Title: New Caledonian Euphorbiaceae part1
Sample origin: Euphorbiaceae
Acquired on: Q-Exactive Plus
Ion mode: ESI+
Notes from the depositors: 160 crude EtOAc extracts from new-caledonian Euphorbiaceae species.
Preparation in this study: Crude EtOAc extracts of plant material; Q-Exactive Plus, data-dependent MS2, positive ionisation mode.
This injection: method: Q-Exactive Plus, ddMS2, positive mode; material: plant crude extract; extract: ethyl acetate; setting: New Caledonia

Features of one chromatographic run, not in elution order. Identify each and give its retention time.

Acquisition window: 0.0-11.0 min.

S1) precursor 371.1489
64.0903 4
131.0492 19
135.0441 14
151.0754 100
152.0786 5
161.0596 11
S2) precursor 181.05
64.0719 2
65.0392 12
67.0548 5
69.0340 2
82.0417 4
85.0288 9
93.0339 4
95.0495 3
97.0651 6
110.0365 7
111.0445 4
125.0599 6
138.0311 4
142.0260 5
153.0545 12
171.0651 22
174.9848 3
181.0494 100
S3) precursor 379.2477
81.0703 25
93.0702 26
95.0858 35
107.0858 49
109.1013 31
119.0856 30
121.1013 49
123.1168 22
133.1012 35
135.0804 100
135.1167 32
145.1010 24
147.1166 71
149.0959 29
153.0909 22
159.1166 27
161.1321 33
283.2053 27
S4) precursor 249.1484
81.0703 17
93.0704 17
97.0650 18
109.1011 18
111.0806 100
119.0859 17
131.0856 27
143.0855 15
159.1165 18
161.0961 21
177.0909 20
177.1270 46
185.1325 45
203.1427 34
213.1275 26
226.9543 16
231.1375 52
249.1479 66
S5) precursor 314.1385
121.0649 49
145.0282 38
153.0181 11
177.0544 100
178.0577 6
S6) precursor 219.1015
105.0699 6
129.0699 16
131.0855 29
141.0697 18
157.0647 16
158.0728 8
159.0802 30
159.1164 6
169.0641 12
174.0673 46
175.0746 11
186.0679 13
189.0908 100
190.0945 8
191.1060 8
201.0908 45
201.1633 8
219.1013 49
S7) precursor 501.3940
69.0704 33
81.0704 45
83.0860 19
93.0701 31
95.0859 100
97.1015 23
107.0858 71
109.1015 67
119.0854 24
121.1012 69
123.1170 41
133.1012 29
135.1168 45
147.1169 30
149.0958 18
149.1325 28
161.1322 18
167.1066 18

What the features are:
S1 (371.1489): Level 2: 4-(1,3-benzodioxol-5-ylmethyl)-3-[(3,4-dimethoxyphenyl)methyl]oxolan-2-one | C21H22O6 | [M+H]+ | COc1ccc(CC2C(=O)OCC2Cc2ccc3c(c2)OCO3)cc1OC. It comes off at 266 s.
Annotated peaks: m/z 161.0596 C10H9O2+; m/z 151.0754 C9H11O2+; m/z 135.0441 C8H7O2+ methylenedioxybenzyl or methoxybenzoyl; m/z 131.0492 C9H7O+
S2 (181.0500): Neutral formula C9H10O5 ([M+H-H2O]+); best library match Syringic acid, SMILES COc1cc(C(=O)O)cc(OC)c1O. It comes off at 121 s.
Annotated peaks: m/z 181.0494 C9H9O4+ (precursor); m/z 153.0545 C8H9O3+ (CO lost); m/z 142.0260 C6H6O4+•; m/z 138.0311 C7H6O3+•; m/z 125.0599 C7H9O2+ (C2O2 lost); m/z 111.0445 C6H7O2+ (C3H2O2 lost); m/z 110.0365 C6H6O2+•; m/z 97.0651 C6H9O+ (C3O3 lost); m/z 95.0495 C6H7O+ (C3H2O3 lost); m/z 93.0339 C6H5O+ (C3H4O3 lost); m/z 85.0288 C4H5O2+ (C5H4O2 lost); m/z 69.0340 C4H5O+ (C5H4O3 lost); m/z 67.0548 C5H7+ (C4H2O4 lost); m/z 65.0392 C5H5+ (C4H4O4 lost)
S3 (379.2477): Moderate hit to 5-[5-(acetyloxymethyl)-1,2,4a-trimethyl-7-oxo-3,4,8,8a-tetrahydro-2H-naphthalen-1-yl]-3-methylpentanoic acid, C(C(=O)O)C(C)CCC1(C)C(C)CCC2(C)C(COC(C)=O)=CC(=O)CC21; C22H34O5 as [M+H]+. The formula is firmer than the structure. It comes off at 277 s.
Annotated peaks: m/z 161.1321 C12H17+; m/z 159.1166 C12H15+; m/z 149.0959 C10H13O+; m/z 147.1166 C11H15+; m/z 145.1010 C11H13+; m/z 135.0804 C9H11O+; m/z 123.1168 C9H15+; m/z 119.0856 C9H11+; m/z 109.1013 C8H13+; m/z 107.0858 C8H11+; m/z 95.0858 C7H11+; m/z 93.0702 C7H9+; m/z 81.0703 C6H9+
S4 (249.1484): [M+H]+ of C15H20O3. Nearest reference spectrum Rupestonic acid, C=C(C(=O)O)C1CCC(C)C2CC(=O)C(C)=C2C1; the fit is partial, so an isomer is as likely. Could also be parthenolide (C=C1C(=O)OC2C1CCC(C)=CCCC1(C)OC21). It comes off at 225 s.
Annotated peaks: m/z 249.1479 C15H21O3+ (precursor); m/z 231.1375 C15H19O2+ (H2O lost); m/z 213.1275 C15H17O+ (2 H2O lost); m/z 203.1427 C14H19O+ (CH2O2 lost); m/z 185.1325 C14H17+ (CH2O2 + H2O lost); m/z 177.1270 C12H17O+ (C3H4O2 lost); m/z 161.0961 C11H13O+ (C4H8O2 lost); m/z 159.1165 C12H15+ (C3H6O3 lost); m/z 143.0855 C11H11+ (C4H10O3 lost); m/z 131.0856 C10H11+ (C5H10O3 lost); m/z 119.0859 C9H11+ (C6H10O3 lost); m/z 111.0806 C7H11O+ (C8H10O2 lost); m/z 97.0650 C6H9O+ (C9H12O2 lost); m/z 93.0704 C7H9+ (C8H12O3 lost); m/z 81.0703 C6H9+ (C9H12O3 lost)
S5 (314.1385): [M+H]+, C18H19NO4, COc1cc(C=CC(O)=NCCc2ccc(O)cc2)ccc1O, feruloyltyramine [level 2]. It comes off at 160 s.
Annotated peaks: m/z 177.0544 C10H9O3+ (C8H11NO lost); m/z 145.0282 C9H5O2+ (C9H15NO2 lost); m/z 121.0649 C8H9O+ (C10H11NO3 lost)
S6 (219.1015): [M+H-H2O]+ of 1-[3-hydroxy-2-(2-hydroxypropan-2-yl)-2,3-dihydro-1-benzofuran-5-yl]ethanone (C13H16O4); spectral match. CC(=O)c1ccc2c(c1)C(O)C(C(C)(C)O)O2. It comes off at 209 s.
Annotated peaks: m/z 219.1013 C13H15O3+ (precursor); m/z 201.0908 C13H13O2+ (H2O lost); m/z 189.0908 C12H13O2+ (CH2O lost); m/z 186.0679 C12H10O2+•; m/z 175.0746 C11H11O2+ (C2H4O lost); m/z 174.0673 C11H10O2+•; m/z 169.0641 C12H9O+ (CH6O2 lost); m/z 159.0802 C11H11O+ (C2H4O2 lost); m/z 157.0647 C11H9O+ (C2H6O2 lost); m/z 141.0697 C11H9+ (C2H6O3 lost); m/z 131.0855 C10H11+ (C3H4O3 lost); m/z 129.0699 C10H9+ (C3H6O3 lost); m/z 105.0699 C8H9+ (C5H6O3 lost)
S7 (501.3940): Level 3: C32H52O4 | [M+H]+ | CC(=O)OC(C)(C)C1CCC(C)(C2CCC3(C)C2CCC2C4(C)CCC(=O)C(C)(C)C4CCC23C)O1 or isomer. It comes off at 426 s.
Annotated peaks: m/z 161.1322 C12H17+; m/z 149.1325 C11H17+; m/z 147.1169 C11H15+; m/z 123.1170 C9H15+; m/z 119.0854 C9H11+; m/z 109.1015 C8H13+; m/z 107.0858 C8H11+; m/z 95.0859 C7H11+; m/z 93.0701 C7H9+; m/z 83.0860 C6H11+; m/z 81.0704 C6H9+; m/z 69.0704 C5H9+
